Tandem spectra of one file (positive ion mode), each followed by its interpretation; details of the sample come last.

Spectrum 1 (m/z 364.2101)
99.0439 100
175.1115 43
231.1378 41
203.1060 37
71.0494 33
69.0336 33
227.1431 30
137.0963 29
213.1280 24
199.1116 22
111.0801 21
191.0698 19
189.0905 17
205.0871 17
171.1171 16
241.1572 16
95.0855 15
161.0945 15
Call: Ion C20H30NO5+, likely [M+NH4]+ of C20H26O5; structure open. (p = 0.95). It comes off at 376 s.
Fragment ions: 69.0336 C4H5O+ | 71.0494 C4H7O+ | 95.0855 C7H11+ | 99.0439 C5H7O2+ | 111.0801 C7H11O+ | 137.0963 C9H13O+ | 171.1171 C13H15+ | 175.1115 C12H15O+ | 189.0905 C12H13O2+ | 191.0698 C11H11O3+ | 199.1116 C14H15O+ | 203.1060 C13H15O2+ | 213.1280 C15H17O+ | 227.1431 C16H19O+ | 231.1378 C15H19O2+

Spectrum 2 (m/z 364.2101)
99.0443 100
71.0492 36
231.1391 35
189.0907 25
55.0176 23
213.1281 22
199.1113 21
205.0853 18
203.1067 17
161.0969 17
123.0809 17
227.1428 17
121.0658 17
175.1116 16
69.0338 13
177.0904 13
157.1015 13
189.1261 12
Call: Ion C20H30NO5+, likely [M+NH4]+ of C20H26O5; structure open. (p = 0.95). It comes off at 384 s.
Fragment ions: 55.0176 C3H3O+ | 69.0338 C4H5O+ | 71.0492 C4H7O+ | 99.0443 C5H7O2+ | 121.0658 C8H9O+ | 123.0809 C8H11O+ | 157.1015 C12H13+ | 161.0969 C11H13O+ | 175.1116 C12H15O+ | 177.0904 C11H13O2+ | 189.0907 C12H13O2+ | 199.1113 C14H15O+ | 203.1067 C13H15O2+ | 205.0853 C12H13O3+ | 213.1281 C15H17O+ | 227.1428 C16H19O+ | 231.1391 C15H19O2+

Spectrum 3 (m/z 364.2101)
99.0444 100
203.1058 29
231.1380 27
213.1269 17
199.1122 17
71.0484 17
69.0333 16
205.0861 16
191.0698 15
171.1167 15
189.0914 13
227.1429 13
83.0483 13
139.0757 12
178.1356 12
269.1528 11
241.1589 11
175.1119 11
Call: Ion C20H30NO5+, likely [M+NH4]+ of C20H26O5; structure open. (p = 0.97). It comes off at 374 s.
Fragment ions: 69.0333 C4H5O+ | 71.0484 C4H7O+ | 83.0483 C5H7O+ | 99.0444 C5H7O2+ | 139.0757 C8H11O2+ | 171.1167 C13H15+ | 175.1119 C12H15O+ | 178.1356 C12H18O+• | 189.0914 C12H13O2+ | 191.0698 C11H11O3+ | 199.1122 C14H15O+ | 203.1058 C13H15O2+ | 205.0861 C12H13O3+ | 213.1269 C15H17O+ | 227.1429 C16H19O+ | 231.1380 C15H19O2+ | 241.1589 C17H21O+ | 269.1528 C18H21O2+ (loss of C2H9NO3)

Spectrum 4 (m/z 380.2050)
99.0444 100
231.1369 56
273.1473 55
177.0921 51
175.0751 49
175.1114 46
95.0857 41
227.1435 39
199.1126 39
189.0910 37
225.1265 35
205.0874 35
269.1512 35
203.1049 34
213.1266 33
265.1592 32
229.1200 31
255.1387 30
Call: Ion formula C20H30NO6+; adduct and structure open. (p = 0.95). It comes off at 403 s.
Fragment ions: 95.0857 C7H11+ | 99.0444 C5H7O2+ | 175.0751 C11H11O2+ | 175.1114 C12H15O+ | 189.0910 C12H13O2+ | 199.1126 C14H15O+ | 213.1266 C15H17O+ | 227.1435 C16H19O+ | 255.1387 C17H19O2+ | 265.1592 C19H21O+

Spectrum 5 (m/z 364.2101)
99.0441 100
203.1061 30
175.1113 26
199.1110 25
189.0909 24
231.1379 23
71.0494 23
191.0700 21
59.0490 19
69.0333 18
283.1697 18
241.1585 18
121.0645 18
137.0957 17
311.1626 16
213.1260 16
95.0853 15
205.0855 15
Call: Ion C20H30NO5+, likely [M+NH4]+ of C20H26O5; structure open. (p = 0.96). It comes off at 381 s.
Fragment ions: 59.0490 C3H7O+ | 69.0333 C4H5O+ | 71.0494 C4H7O+ | 95.0853 C7H11+ | 99.0441 C5H7O2+ | 121.0645 C8H9O+ | 137.0957 C9H13O+ | 175.1113 C12H15O+ | 189.0909 C12H13O2+ | 191.0700 C11H11O3+ | 199.1110 C14H15O+ | 203.1061 C13H15O2+ | 205.0855 C12H13O3+ | 231.1379 C15H19O2+ | 241.1585 C17H21O+ | 283.1697 C19H23O2+ (loss of CH7NO3)

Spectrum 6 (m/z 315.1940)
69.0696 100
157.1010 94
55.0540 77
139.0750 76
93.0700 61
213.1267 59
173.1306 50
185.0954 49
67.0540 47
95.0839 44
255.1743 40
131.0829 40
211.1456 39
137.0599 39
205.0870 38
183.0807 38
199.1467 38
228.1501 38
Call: Ion formula C20H27O3+; adduct and structure open. (p = 0.99). It comes off at 401 s.
Fragment ions: 55.0540 C4H7+ | 67.0540 C5H7+ | 69.0696 C5H9+ | 93.0700 C7H9+ | 137.0599 C8H9O2+ | 139.0750 C8H11O2+ | 157.1010 C12H13+ | 183.0807 C13H11O+ | 185.0954 C13H13O+ | 205.0870 C12H13O3+ | 213.1267 C15H17O+ | 228.1501 C16H20O+• | 255.1743 C18H23O+ (loss of C2H4O2)

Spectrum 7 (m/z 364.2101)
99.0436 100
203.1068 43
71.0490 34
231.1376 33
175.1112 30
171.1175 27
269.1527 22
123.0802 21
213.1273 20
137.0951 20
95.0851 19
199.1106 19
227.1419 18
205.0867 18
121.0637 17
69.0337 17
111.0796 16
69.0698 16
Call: Ion C20H30NO5+, likely [M+NH4]+ of C20H26O5; structure open. (p = 0.96). It comes off at 373 s.
Fragment ions: 69.0337 C4H5O+ | 69.0698 C5H9+ | 71.0490 C4H7O+ | 95.0851 C7H11+ | 99.0436 C5H7O2+ | 111.0796 C7H11O+ | 123.0802 C8H11O+ | 171.1175 C13H15+ | 175.1112 C12H15O+ | 203.1068 C13H15O2+ | 205.0867 C12H13O3+ | 213.1273 C15H17O+ | 231.1376 C15H19O2+ | 269.1527 C18H21O2+ (loss of C2H9NO3)

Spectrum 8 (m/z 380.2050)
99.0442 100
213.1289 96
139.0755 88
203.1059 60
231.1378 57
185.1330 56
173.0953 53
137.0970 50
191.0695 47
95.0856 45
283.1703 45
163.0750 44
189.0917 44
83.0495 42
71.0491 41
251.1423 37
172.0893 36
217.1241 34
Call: Ion formula C20H30NO6+; adduct and structure open. (p = 0.95). It comes off at 397 s.
Fragment ions: 71.0491 C4H7O+ | 83.0495 C5H7O+ | 95.0856 C7H11+ | 99.0442 C5H7O2+ | 137.0970 C9H13O+ | 139.0755 C8H11O2+ | 163.0750 C10H11O2+ | 172.0893 C12H12O+• | 173.0953 C12H13O+ | 185.1330 C14H17+ | 189.0917 C12H13O2+ | 191.0695 C11H11O3+ | 203.1059 C13H15O2+ | 231.1378 C15H19O2+ | 251.1423 C18H19O+ | 283.1703 C19H23O2+ (loss of CH7NO4)

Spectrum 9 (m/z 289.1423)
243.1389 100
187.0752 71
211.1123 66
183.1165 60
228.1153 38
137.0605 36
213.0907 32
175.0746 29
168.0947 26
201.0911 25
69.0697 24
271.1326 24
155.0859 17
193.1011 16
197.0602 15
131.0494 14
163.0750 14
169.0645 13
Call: Ion formula C17H21O4+; adduct and structure open. (p = 1.00). It comes off at 407 s.
Fragment ions: 69.0697 C5H9+ | 131.0494 C9H7O+ | 137.0605 C8H9O2+ | 155.0859 C12H11+ | 163.0750 C10H11O2+ | 169.0645 C12H9O+ | 175.0746 C11H11O2+ | 183.1165 C14H15+ | 187.0752 C12H11O2+ | 193.1011 C15H13+ (loss of C2H8O4) | 201.0911 C13H13O2+ (loss of C4H8O2) | 211.1123 C15H15O+ (loss of C2H6O3) | 213.0907 C14H13O2+ (loss of C3H8O2) | 228.1153 C15H16O2+• | 243.1389 C16H19O2+ (loss of CH2O2) | 271.1326 C17H19O3+ (loss of H2O)

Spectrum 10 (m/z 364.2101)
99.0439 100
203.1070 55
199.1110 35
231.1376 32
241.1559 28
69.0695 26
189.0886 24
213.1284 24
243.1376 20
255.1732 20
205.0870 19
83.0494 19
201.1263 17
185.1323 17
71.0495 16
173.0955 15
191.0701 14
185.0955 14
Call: Ion C20H30NO5+, likely [M+NH4]+ of C20H26O5; structure open. (p = 0.94). It comes off at 385 s.
Fragment ions: 69.0695 C5H9+ | 71.0495 C4H7O+ | 83.0494 C5H7O+ | 99.0439 C5H7O2+ | 173.0955 C12H13O+ | 185.0955 C13H13O+ | 185.1323 C14H17+ | 191.0701 C11H11O3+ | 199.1110 C14H15O+ | 203.1070 C13H15O2+ | 213.1284 C15H17O+ | 231.1376 C15H19O2+ | 243.1376 C16H19O2+

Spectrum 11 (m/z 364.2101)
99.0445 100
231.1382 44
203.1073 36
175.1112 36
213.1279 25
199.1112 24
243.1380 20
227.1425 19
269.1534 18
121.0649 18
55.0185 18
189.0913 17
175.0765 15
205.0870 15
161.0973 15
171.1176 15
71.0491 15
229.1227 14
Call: Ion C20H30NO5+, likely [M+NH4]+ of C20H26O5; structure open. (p = 0.97). It comes off at 380 s.
Fragment ions: 55.0185 C3H3O+ | 71.0491 C4H7O+ | 99.0445 C5H7O2+ | 121.0649 C8H9O+ | 171.1176 C13H15+ | 175.1112 C12H15O+ | 189.0913 C12H13O2+ | 199.1112 C14H15O+ | 203.1073 C13H15O2+ | 205.0870 C12H13O3+ | 213.1279 C15H17O+ | 227.1425 C16H19O+ | 229.1227 C15H17O2+ | 231.1382 C15H19O2+ | 243.1380 C16H19O2+ | 269.1534 C18H21O2+ (loss of C2H9NO3)

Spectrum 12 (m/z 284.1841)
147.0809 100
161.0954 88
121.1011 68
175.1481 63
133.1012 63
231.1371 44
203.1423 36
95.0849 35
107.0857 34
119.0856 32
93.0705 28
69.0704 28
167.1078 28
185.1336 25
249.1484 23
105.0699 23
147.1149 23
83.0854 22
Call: Ion C15H26NO4+, likely [M+NH4]+ of C15H22O4; structure open. (p = 0.96). It comes off at 399 s.
Fragment ions: 69.0704 C5H9+ | 83.0854 C6H11+ | 93.0705 C7H9+ | 95.0849 C7H11+ | 105.0699 C8H9+ | 107.0857 C8H11+ | 119.0856 C9H11+ | 133.1012 C10H13+ | 147.0809 C10H11O+ | 175.1481 C13H19+ | 203.1423 C14H19O+ (loss of CH7NO3) | 231.1371 C15H19O2+ (loss of 2 H2O + NH3) | 249.1484 C15H21O3+ (loss of H2O + NH3)

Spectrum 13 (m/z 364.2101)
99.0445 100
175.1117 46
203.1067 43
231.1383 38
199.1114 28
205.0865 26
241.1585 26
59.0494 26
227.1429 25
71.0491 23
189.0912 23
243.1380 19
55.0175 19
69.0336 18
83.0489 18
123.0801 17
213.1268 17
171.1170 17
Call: Ion C20H30NO5+, likely [M+NH4]+ of C20H26O5; structure open. (p = 0.95). It comes off at 379 s.
Fragment ions: 55.0175 C3H3O+ | 59.0494 C3H7O+ | 69.0336 C4H5O+ | 71.0491 C4H7O+ | 83.0489 C5H7O+ | 99.0445 C5H7O2+ | 123.0801 C8H11O+ | 171.1170 C13H15+ | 175.1117 C12H15O+ | 189.0912 C12H13O2+ | 199.1114 C14H15O+ | 203.1067 C13H15O2+ | 205.0865 C12H13O3+ | 213.1268 C15H17O+ | 227.1429 C16H19O+ | 231.1383 C15H19O2+ | 241.1585 C17H21O+ | 243.1380 C16H19O2+

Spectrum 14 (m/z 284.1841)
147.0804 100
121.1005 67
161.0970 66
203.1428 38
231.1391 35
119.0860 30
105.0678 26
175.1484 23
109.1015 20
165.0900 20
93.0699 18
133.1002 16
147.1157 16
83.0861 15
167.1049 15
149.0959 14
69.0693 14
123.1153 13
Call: Ion C15H26NO4+, likely [M+NH4]+ of C15H22O4; structure open. (p = 0.95). It comes off at 403 s.
Fragment ions: 69.0693 C5H9+ | 83.0861 C6H11+ | 93.0699 C7H9+ | 109.1015 C8H13+ | 119.0860 C9H11+ | 147.0804 C10H11O+ | 149.0959 C10H13O+ | 175.1484 C13H19+ | 203.1428 C14H19O+ (loss of CH7NO3) | 231.1391 C15H19O2+ (loss of 2 H2O + NH3)

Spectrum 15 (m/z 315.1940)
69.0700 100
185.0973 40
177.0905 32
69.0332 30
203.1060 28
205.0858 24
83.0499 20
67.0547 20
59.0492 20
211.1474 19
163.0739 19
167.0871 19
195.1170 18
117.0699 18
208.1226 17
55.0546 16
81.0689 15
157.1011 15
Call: Ion formula C20H27O3+; adduct and structure open. (p = 0.96). It comes off at 400 s.
Candidates for C20H26O3 [M+H]+, with the chance of each: 0.10 Jolkinolide A, CC1=C2C(=CC3C4(C)CCCC(C)(C)C4CCC34OC24)OC1=O | 0.90 something else
Fragment ions: 55.0546 C4H7+ | 59.0492 C3H7O+ | 67.0547 C5H7+ | 69.0332 C4H5O+ | 69.0700 C5H9+ | 83.0499 C5H7O+ | 117.0699 C9H9+ | 157.1011 C12H13+ | 177.0905 C11H13O2+ | 195.1170 C15H15+ | 203.1060 C13H15O2+ | 205.0858 C12H13O3+ | 211.1474 C16H19+

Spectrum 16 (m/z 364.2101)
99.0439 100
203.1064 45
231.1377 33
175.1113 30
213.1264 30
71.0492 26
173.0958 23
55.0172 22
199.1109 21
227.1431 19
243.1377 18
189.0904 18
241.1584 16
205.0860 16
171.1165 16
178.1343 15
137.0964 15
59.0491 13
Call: Ion C20H30NO5+, likely [M+NH4]+ of C20H26O5; structure open. (p = 0.96). It comes off at 375 s.
Fragment ions: 55.0172 C3H3O+ | 59.0491 C3H7O+ | 71.0492 C4H7O+ | 99.0439 C5H7O2+ | 137.0964 C9H13O+ | 171.1165 C13H15+ | 173.0958 C12H13O+ | 175.1113 C12H15O+ | 178.1343 C12H18O+• | 189.0904 C12H13O2+ | 199.1109 C14H15O+ | 203.1064 C13H15O2+ | 205.0860 C12H13O3+ | 227.1431 C16H19O+ | 231.1377 C15H19O2+ | 241.1584 C17H21O+ | 243.1377 C16H19O2+

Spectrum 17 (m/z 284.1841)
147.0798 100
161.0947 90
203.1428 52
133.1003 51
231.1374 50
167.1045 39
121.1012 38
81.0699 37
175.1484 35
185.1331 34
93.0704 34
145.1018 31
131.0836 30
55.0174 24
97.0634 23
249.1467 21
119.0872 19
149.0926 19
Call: Ion C15H26NO4+, likely [M+NH4]+ of C15H22O4; structure open. (p = 0.94). It comes off at 390 s.
Fragment ions: 55.0174 C3H3O+ | 81.0699 C6H9+ | 93.0704 C7H9+ | 133.1003 C10H13+ | 145.1018 C11H13+ | 147.0798 C10H11O+ | 175.1484 C13H19+ | 185.1331 C14H17+ (loss of CH9NO4) | 203.1428 C14H19O+ (loss of CH7NO3) | 231.1374 C15H19O2+ (loss of 2 H2O + NH3)

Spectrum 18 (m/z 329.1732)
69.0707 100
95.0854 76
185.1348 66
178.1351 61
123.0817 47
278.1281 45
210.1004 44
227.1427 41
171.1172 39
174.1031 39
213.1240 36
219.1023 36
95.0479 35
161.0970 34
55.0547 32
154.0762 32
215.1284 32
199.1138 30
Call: Ion formula C20H25O4+; adduct and structure open. (p = 0.98). It comes off at 371 s.
Fragment ions: 55.0547 C4H7+ | 69.0707 C5H9+ | 95.0854 C7H11+ | 161.0970 C11H13O+ | 171.1172 C13H15+ | 174.1031 C12H14O+• | 178.1351 C12H18O+• | 215.1284 C11H19O4+ | 219.1023 C13H15O3+ | 227.1427 C16H19O+

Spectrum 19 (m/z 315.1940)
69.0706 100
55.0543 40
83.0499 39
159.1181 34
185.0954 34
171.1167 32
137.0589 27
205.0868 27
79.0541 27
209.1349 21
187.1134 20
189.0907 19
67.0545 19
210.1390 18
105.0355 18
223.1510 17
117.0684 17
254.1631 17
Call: Ion formula C20H27O3+; adduct and structure open. (p = 0.97). It comes off at 398 s.
Fragment ions: 55.0543 C4H7+ | 67.0545 C5H7+ | 69.0706 C5H9+ | 79.0541 C6H7+ | 83.0499 C5H7O+ | 137.0589 C8H9O2+ | 171.1167 C13H15+ | 185.0954 C13H13O+ | 189.0907 C12H13O2+ | 205.0868 C12H13O3+

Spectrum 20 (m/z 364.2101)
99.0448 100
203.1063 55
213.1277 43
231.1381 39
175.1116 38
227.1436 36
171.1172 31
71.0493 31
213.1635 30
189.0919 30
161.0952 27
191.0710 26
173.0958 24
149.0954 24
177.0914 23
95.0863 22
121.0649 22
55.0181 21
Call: Ion C20H30NO5+, likely [M+NH4]+ of C20H26O5; structure open. (p = 0.96). It comes off at 372 s.
Fragment ions: 55.0181 C3H3O+ | 71.0493 C4H7O+ | 95.0863 C7H11+ | 99.0448 C5H7O2+ | 121.0649 C8H9O+ | 149.0954 C10H13O+ | 161.0952 C11H13O+ | 171.1172 C13H15+ | 173.0958 C12H13O+ | 175.1116 C12H15O+ | 177.0914 C11H13O2+ | 189.0919 C12H13O2+ | 191.0710 C11H11O3+ | 203.1063 C13H15O2+ | 213.1277 C15H17O+ | 213.1635 C16H21+ | 227.1436 C16H19O+ | 231.1381 C15H19O2+

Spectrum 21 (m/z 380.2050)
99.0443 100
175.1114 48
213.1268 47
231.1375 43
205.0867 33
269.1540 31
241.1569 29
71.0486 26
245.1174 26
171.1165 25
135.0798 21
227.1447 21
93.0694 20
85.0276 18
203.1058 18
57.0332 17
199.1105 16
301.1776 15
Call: Ion C20H30NO6+, likely [M+NH4]+ of C20H26O6; structure open. (p = 0.91). It comes off at 401 s.
Fragment ions: 57.0332 C3H5O+ | 71.0486 C4H7O+ | 85.0276 C4H5O2+ | 93.0694 C7H9+ | 99.0443 C5H7O2+ | 135.0798 C9H11O+ | 171.1165 C13H15+ | 175.1114 C12H15O+ | 203.1058 C13H15O2+ | 205.0867 C12H13O3+ | 213.1268 C15H17O+ | 231.1375 C15H19O2+ | 245.1174 C15H17O3+ | 269.1540 C18H21O2+

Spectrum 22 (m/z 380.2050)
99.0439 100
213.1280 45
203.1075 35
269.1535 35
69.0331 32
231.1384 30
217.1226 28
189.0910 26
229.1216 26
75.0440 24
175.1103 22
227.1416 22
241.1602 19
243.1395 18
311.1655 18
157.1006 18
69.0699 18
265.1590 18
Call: Ion C20H30NO6+, likely [M+NH4]+ of C20H26O6; structure open. (p = 0.92). It comes off at 400 s.
Candidates for C20H26O6 [M+NH4]+, with the chance of each: 0.19 Eupatoriopicrine, C=C1C(=O)OC2C=C(C)CCC=C(C)CC(OC(=O)C(=CCO)CO)C12 | 0.81 something else
Fragment ions: 69.0331 C4H5O+ | 69.0699 C5H9+ | 75.0440 C3H7O2+ | 99.0439 C5H7O2+ | 157.1006 C12H13+ | 189.0910 C12H13O2+ | 203.1075 C13H15O2+ | 213.1280 C15H17O+ | 217.1226 C14H17O2+ | 229.1216 C15H17O2+ | 231.1384 C15H19O2+ | 265.1590 C19H21O+ | 269.1535 C18H21O2+

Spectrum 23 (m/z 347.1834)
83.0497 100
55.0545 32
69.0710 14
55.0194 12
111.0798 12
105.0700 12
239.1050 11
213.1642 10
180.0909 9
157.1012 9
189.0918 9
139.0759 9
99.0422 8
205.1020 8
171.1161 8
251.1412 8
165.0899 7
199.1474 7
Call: Ion formula C20H27O5+; adduct and structure open. (p = 0.98). It comes off at 371 s.
Fragment ions: 55.0545 C4H7+ | 83.0497 C5H7O+ | 105.0700 C8H9+ | 111.0798 C7H11O+ | 139.0759 C8H11O2+ | 157.1012 C12H13+ | 171.1161 C13H15+ | 189.0918 C12H13O2+ | 199.1474 C15H19+ | 213.1642 C16H21+

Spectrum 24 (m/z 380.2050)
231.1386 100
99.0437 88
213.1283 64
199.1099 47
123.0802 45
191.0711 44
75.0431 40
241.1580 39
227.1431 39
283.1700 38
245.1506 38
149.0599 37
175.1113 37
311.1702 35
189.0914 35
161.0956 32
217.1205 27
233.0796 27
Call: Ion C20H30NO6+, likely [M+NH4]+ of C20H26O6; structure open. (p = 0.95). It comes off at 405 s.
Fragment ions: 99.0437 C5H7O2+ | 123.0802 C8H11O+ | 149.0599 C9H9O2+ | 161.0956 C11H13O+ | 175.1113 C12H15O+ | 189.0914 C12H13O2+ | 191.0711 C11H11O3+ | 213.1283 C15H17O+ | 227.1431 C16H19O+ | 231.1386 C15H19O2+ | 241.1580 C17H21O+ | 283.1700 C19H23O2+ (loss of CH7NO4)

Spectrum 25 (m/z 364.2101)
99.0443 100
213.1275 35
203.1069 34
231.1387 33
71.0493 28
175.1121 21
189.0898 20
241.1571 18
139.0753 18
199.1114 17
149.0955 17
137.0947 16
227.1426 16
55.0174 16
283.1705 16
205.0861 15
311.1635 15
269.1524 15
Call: Ion C20H30NO5+, likely [M+NH4]+ of C20H26O5; structure open. (p = 0.96). It comes off at 378 s.
Fragment ions: 55.0174 C3H3O+ | 71.0493 C4H7O+ | 99.0443 C5H7O2+ | 139.0753 C8H11O2+ | 149.0955 C10H13O+ | 175.1121 C12H15O+ | 199.1114 C14H15O+ | 203.1069 C13H15O2+ | 205.0861 C12H13O3+ | 213.1275 C15H17O+ | 227.1426 C16H19O+ | 231.1387 C15H19O2+ | 283.1705 C19H23O2+ (loss of CH7NO3) | 311.1635 C20H23O3+ (loss of 2 H2O + NH3)

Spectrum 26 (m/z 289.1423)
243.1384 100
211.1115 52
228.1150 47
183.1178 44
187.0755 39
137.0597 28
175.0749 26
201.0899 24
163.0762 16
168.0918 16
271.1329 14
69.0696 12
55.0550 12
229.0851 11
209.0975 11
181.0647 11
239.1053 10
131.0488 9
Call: Ion formula C17H21O4+; adduct and structure open. (p = 1.00). It comes off at 408 s.
Fragment ions: 55.0550 C4H7+ | 69.0696 C5H9+ | 131.0488 C9H7O+ | 137.0597 C8H9O2+ | 163.0762 C10H11O2+ | 175.0749 C11H11O2+ | 183.1178 C14H15+ | 187.0755 C12H11O2+ | 211.1115 C15H15O+ (loss of C2H6O3) | 228.1150 C15H16O2+• | 229.0851 C14H13O3+ (loss of C3H8O) | 243.1384 C16H19O2+ (loss of CH2O2) | 271.1329 C17H19O3+ (loss of H2O)

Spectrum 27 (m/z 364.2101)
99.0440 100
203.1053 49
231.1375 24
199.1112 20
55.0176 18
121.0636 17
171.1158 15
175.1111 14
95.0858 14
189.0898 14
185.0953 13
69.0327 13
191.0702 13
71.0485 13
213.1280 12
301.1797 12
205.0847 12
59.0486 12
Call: Ion C20H30NO5+, likely [M+NH4]+ of C20H26O5; structure open. (p = 0.95). It comes off at 383 s.
Fragment ions: 55.0176 C3H3O+ | 59.0486 C3H7O+ | 69.0327 C4H5O+ | 71.0485 C4H7O+ | 95.0858 C7H11+ | 99.0440 C5H7O2+ | 175.1111 C12H15O+ | 185.0953 C13H13O+ | 191.0702 C11H11O3+ | 199.1112 C14H15O+ | 213.1280 C15H17O+ | 231.1375 C15H19O2+ | 301.1797 C19H25O3+ (loss of CH5NO2)

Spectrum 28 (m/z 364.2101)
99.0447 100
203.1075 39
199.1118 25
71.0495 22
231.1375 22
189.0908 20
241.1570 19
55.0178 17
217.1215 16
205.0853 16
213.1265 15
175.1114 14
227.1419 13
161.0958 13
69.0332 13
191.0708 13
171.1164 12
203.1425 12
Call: Ion C20H30NO5+, likely [M+NH4]+ of C20H26O5; structure open. (p = 0.97). It comes off at 377 s.
Fragment ions: 55.0178 C3H3O+ | 69.0332 C4H5O+ | 71.0495 C4H7O+ | 99.0447 C5H7O2+ | 161.0958 C11H13O+ | 171.1164 C13H15+ | 175.1114 C12H15O+ | 189.0908 C12H13O2+ | 191.0708 C11H11O3+ | 199.1118 C14H15O+ | 203.1075 C13H15O2+ | 203.1425 C14H19O+ | 205.0853 C12H13O3+ | 213.1265 C15H17O+ | 217.1215 C14H17O2+ | 231.1375 C15H19O2+

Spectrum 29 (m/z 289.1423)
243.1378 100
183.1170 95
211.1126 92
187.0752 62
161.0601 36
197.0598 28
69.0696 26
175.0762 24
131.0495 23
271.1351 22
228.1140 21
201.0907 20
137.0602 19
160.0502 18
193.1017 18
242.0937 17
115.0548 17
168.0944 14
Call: Ion formula C17H21O4+; adduct and structure open. (p = 1.00). It comes off at 406 s.
Fragment ions: 69.0696 C5H9+ | 115.0548 C9H7+ | 131.0495 C9H7O+ | 137.0602 C8H9O2+ | 161.0601 C10H9O2+ | 168.0944 C13H12+• | 175.0762 C11H11O2+ | 183.1170 C14H15+ | 187.0752 C12H11O2+ | 193.1017 C15H13+ (loss of C2H8O4) | 201.0907 C13H13O2+ (loss of C4H8O2) | 211.1126 C15H15O+ (loss of C2H6O3) | 228.1140 C15H16O2+• | 242.0937 C15H14O3+• | 243.1378 C16H19O2+ (loss of CH2O2)

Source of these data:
Sample origin: Sandwithia guyanensis
Mass spectrometer: 6520 Quadrupole Time-of-Flight LC/MS
Preparation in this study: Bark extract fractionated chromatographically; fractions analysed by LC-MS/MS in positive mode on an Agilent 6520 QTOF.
Sample metadata: fraction: F5; material: bark
Data set: Sandwithia guyanensis extract and fractions
